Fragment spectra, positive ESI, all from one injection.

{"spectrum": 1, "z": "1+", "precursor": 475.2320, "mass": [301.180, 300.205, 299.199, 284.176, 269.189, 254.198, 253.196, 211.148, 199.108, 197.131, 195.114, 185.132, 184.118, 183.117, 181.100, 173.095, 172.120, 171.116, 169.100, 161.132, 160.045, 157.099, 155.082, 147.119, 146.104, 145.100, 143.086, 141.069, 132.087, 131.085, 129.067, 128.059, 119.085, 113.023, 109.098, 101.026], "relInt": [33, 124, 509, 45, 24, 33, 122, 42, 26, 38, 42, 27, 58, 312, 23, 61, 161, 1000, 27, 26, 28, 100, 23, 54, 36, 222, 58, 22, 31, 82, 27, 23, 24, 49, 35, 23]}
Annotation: Likely formula C26H34O8 ([M+H]+, ion C26H35O8+). Confidence 0.91. It comes off at 2.4 min.
Peak assignments: 113.023 C5H5O3+ | 131.085 C10H11+ | 143.086 C11H11+ | 145.100 C11H13+ | 171.116 C13H15+ | 173.095 C12H13O+ | 183.117 C14H15+ | 211.148 C16H19+ | 299.199 C20H27O2+

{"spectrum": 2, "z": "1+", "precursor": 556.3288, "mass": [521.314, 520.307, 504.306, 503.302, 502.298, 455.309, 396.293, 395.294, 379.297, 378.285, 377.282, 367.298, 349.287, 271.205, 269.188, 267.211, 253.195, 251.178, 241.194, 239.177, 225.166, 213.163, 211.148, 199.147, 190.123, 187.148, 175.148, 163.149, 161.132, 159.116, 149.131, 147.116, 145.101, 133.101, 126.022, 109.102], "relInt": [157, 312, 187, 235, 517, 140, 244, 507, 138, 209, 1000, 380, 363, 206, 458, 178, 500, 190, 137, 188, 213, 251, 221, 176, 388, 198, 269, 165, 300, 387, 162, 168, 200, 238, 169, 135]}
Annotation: Likely formula C29H49NO7S ([M+H]+, ion C29H50NO7S+). Likely class: Steroids and steroid derivatives. Confidence 0.84. It comes off at 2.3 min.
Ranked candidates for C29H49NO7S [M+H]+: 7% CC(=CCCC(C)C1CCC2C3C(O)C(O)C4CC(O)CCC4(C)C3CCC12C)C(=O)NCCS(=O)(=O)O (in silico) | 3% CC(CCCC(C)C1CCC2C3C(=O)CC4CC(O)CCC4(C)C3CC(O)C12C)C(=O)NCCS(=O)(=O)O (in silico) | 90% not listed
Peak assignments: 109.102 C8H13+ | 126.022 C2H8NO3S+ | 133.101 C10H13+ | 145.101 C11H13+ | 147.116 C11H15+ | 149.131 C11H17+ | 159.116 C12H15+ | 161.132 C12H17+ | 175.148 C13H19+ | 187.148 C14H19+ | 190.123 C12H16NO+ | 199.147 C15H19+ | 213.163 C16H21+ | 225.166 C14H25S+ | 239.177 C18H23+ | 241.194 C18H25+ | 251.178 C19H23+ | 253.195 C19H25+ | 269.188 C19H25O+ | 271.205 C19H27O+ | 349.287 C26H37+ | 367.298 C26H39O+ | 377.282 C27H37O+ | 379.297 C27H39O+ | 395.294 C27H39O2+ | 502.298 C29H44NO4S+ (3 H2O lost) | 520.307 C29H46NO5S+ (2 H2O lost) | 521.314 C29H47NO5S+•

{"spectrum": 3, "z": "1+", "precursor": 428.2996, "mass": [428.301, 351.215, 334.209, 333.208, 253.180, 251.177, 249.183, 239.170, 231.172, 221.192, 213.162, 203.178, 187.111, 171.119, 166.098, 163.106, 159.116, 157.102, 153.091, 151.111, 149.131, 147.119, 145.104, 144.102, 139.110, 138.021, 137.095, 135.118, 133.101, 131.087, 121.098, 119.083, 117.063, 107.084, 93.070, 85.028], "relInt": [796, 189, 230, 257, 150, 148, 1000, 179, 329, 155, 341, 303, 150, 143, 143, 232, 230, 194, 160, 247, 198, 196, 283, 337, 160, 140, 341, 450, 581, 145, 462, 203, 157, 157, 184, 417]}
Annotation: Lipid: CAR 16:2;O2 (C23H41NO6, [M+H]+). Only the carbons, unsaturation and extra oxygens of the chain are known. It comes off at 2.5 min.
Peak assignments: 85.028 C4H5O2+ | 93.070 C7H9+ | 133.101 C10H13+ | 137.095 C9H13O+ | 144.102 C7H14NO2+ | 149.131 C11H17+ | 151.111 C10H15O+ | 153.091 C9H13O2+ | 159.116 C12H15+ | 166.098 C10H14O2+• | 187.111 C13H15O+ | 203.178 C15H23+ | 213.162 C16H21+ | 249.183 C16H25O2+ | 351.215 C20H31O5+ (C3H11NO lost) | 428.301 C23H42NO6+ precursor

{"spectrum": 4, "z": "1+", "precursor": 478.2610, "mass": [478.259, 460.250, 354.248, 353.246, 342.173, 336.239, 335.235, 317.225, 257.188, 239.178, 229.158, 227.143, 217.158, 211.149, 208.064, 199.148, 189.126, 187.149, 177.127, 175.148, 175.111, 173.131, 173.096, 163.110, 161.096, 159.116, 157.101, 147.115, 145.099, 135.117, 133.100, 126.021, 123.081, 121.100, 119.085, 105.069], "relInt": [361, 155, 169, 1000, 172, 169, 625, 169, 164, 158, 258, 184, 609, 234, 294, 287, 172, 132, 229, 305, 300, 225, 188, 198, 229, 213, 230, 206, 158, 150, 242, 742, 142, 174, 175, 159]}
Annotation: Likely formula C26H39NO5S ([M+H]+, ion C26H40NO5S+). Likely class: Steroids and steroid derivatives. Confidence 0.91. It comes off at 2.5 min.
Ranked candidates: 17% CC(CCC(=O)NCCS(=O)(=O)O)C1CCC2C3C=CC4=CC(=O)CCC4(C)C3CCC12C as [M+H]+ (in silico) | 6% CC(CCC(=O)NCCS(=O)(=O)O)C1CCC2C3C(O)CC4=CC(=O)CCC4(C)C3CCC12C as [M+H-H2O]+ | 77% not listed
Peak assignments: 105.069 C8H9+ | 119.085 C9H11+ | 121.100 C9H13+ | 126.021 C2H8NO3S+ | 133.100 C10H13+ | 135.117 C10H15+ | 157.101 C12H13+ | 159.116 C12H15+ | 161.096 C11H13O+ | 173.096 C12H13O+ | 173.131 C13H17+ | 175.111 C12H15O+ | 175.148 C13H19+ | 177.127 C12H17O+ | 189.126 C13H17O+ | 199.148 C15H19+ | 208.064 C7H14NO4S+ | 217.158 C15H21O+ | 227.143 C16H19O+ | 229.158 C16H21O+ | 239.178 C18H23+ | 257.188 C18H25O+ | 317.225 C24H29+ | 335.235 C24H31O+ | 342.173 C17H28NO4S+ | 353.246 C24H33O2+ | 460.250 C26H38NO4S+ (H2O lost) | 478.259 C26H40NO5S+ precursor

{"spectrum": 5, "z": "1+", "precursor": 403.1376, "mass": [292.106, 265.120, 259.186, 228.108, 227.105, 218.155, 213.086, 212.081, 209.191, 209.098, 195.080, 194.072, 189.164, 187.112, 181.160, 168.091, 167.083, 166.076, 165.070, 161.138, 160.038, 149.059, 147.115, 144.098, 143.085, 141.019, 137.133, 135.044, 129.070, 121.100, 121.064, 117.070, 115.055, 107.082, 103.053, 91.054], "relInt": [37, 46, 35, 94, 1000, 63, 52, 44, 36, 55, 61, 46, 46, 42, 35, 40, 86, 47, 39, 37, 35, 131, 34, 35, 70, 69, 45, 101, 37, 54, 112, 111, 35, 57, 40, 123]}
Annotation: Likely formula C21H22O8 ([M+H]+, ion C21H23O8+). Confidence 0.93. It comes off at 2.5 min.
Ranked candidates for C21H22O8 [M+H]+: 15% COc1cc(C=Cc2ccccc2)cc(OC2OC(C(=O)O)C(O)C(O)C2O)c1 (in silico) | 85% not listed
Peak assignments: 91.054 C7H7+ | 117.070 C9H9+ | 121.064 C8H9O+ | 121.100 C9H13+ | 135.044 C8H7O2+ | 137.133 C10H17+ | 143.085 C11H11+ | 149.059 C9H9O2+ | 195.080 C14H11O+ | 227.105 C15H15O2+

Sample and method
Sample origin: Mus musculus
MS platform: impact
Material: feces
Genotype: ApoE knockout
Study: ApoE-Knockout Mice Hypoxia Antibiotics
Repository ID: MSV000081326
